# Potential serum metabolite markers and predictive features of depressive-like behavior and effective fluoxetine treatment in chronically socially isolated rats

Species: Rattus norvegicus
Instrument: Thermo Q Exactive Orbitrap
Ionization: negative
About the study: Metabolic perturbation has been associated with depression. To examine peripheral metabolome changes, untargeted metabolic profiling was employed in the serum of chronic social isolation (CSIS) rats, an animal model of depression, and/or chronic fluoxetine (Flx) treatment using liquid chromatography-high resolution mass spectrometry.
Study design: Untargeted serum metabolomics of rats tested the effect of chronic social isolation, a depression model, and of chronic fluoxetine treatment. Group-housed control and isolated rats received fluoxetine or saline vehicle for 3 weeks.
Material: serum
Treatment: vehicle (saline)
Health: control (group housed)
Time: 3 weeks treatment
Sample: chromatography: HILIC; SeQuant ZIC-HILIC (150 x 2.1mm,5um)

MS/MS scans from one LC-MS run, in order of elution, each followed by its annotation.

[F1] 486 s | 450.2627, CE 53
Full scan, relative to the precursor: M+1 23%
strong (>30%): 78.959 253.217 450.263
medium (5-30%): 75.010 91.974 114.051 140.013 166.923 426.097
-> LPE 16:1, C21H42NO7P, [M-H]-; lysophosphatidylethanolamine by its class-specific fragments.
Assigned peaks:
- m/z 450.263 C21H41NO7P- (precursor)
- m/z 78.959 O3P-
- m/z 75.010 C2H3O3-

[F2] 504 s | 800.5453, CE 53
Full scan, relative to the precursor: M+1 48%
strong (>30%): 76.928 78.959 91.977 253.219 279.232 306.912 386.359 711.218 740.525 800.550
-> Lipid: PC 16:1_18:2 (C42H78NO8P, [M+HCOO]-). Chain lengths come from the fragments; sn-positions and double-bond positions are open.
Assigned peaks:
- m/z 800.550 C43H79NO10P- (precursor)
- m/z 740.525 C41H75NO8P- loss of C2H4O2
- m/z 253.219 C16H29O2-
- m/z 78.959 O3P-

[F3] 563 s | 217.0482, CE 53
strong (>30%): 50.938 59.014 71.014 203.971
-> [M+Cl]- of C6H14O6: Mannitol, OCC(O)C(O)C(O)C(O)CO, or an isomer much like it. Likely class: Organooxygen compounds. Estimated probability 0.96.
Structure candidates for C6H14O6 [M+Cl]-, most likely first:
- 96% Mannitol, OCC(O)C(O)C(O)C(O)CO
- 4% none of these
Assigned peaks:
- m/z 71.014 C3H3O2- loss of C3H11ClO4
- m/z 59.014 C2H3O2- loss of C4H11ClO4

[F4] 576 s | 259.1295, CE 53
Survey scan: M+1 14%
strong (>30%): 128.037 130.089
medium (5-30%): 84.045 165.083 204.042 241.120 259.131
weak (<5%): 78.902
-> Ion formula C11H19N2O5-; adduct and structure open. Likely class: Carboxylic acids and derivatives. Estimated probability 1.00.
Assigned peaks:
- m/z 259.131 C11H19N2O5- (precursor)
- m/z 241.120 C11H17N2O4- loss of H2O
- m/z 130.089 C6H12NO2- loss of C5H7NO3
- m/z 128.037 C5H6NO3- loss of C6H13NO2
- m/z 84.045 C4H6NO- loss of C7H13NO4

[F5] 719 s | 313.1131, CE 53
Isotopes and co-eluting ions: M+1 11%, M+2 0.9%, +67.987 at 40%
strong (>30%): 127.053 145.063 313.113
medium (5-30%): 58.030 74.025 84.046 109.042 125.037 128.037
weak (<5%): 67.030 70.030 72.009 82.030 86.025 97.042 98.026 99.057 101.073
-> Ion formula C10H18N4NaO6-; adduct and structure open. This ion alone may not settle the call. Estimated probability 0.93.
Assigned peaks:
- m/z 313.113 C10H18N4NaO6- (precursor)
- m/z 128.037 C5H6NO3- loss of C5H12N3NaO3
- m/z 109.042 C5H5N2O-
- m/z 101.073 C4H9N2O-
- m/z 84.046 C4H6NO-
- m/z 74.025 C2H4NO2-
- m/z 58.030 C2H4NO-

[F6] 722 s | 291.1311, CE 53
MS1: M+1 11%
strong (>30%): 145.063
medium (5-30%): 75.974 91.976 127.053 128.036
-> Ion formula C10H19N4O6-; adduct and structure open. Likely class: Carboxylic acids and derivatives. Estimated probability 1.00.
Assigned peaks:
- m/z 145.063 C5H9N2O3- loss of C5H10N2O3
- m/z 128.036 C5H6NO3- loss of C5H13N3O3
- m/z 127.053 C5H7N2O2- loss of C5H12N2O4

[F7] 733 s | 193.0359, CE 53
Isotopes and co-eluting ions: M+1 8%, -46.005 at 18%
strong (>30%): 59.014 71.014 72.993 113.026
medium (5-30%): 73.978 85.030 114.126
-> Ion formula C6H9O7-; adduct and structure open. Estimated probability 1.00.
Assigned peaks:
- m/z 85.030 C4H5O2- loss of C2H4O5
- m/z 72.993 C2HO3- loss of C4H8O4
- m/z 71.014 C3H3O2- loss of C3H6O5
- m/z 59.014 C2H3O2- loss of C4H6O5

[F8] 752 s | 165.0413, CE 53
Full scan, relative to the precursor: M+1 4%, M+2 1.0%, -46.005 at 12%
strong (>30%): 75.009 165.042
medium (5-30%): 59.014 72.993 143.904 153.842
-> Ion formula C5H9O6-; adduct and structure open. Estimated probability 0.92.
Assigned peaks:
- m/z 165.042 C5H9O6- (precursor)
- m/z 75.009 C2H3O3- loss of C3H6O3
- m/z 72.993 C2HO3- loss of C3H8O3
- m/z 59.014 C2H3O2- loss of C3H6O4
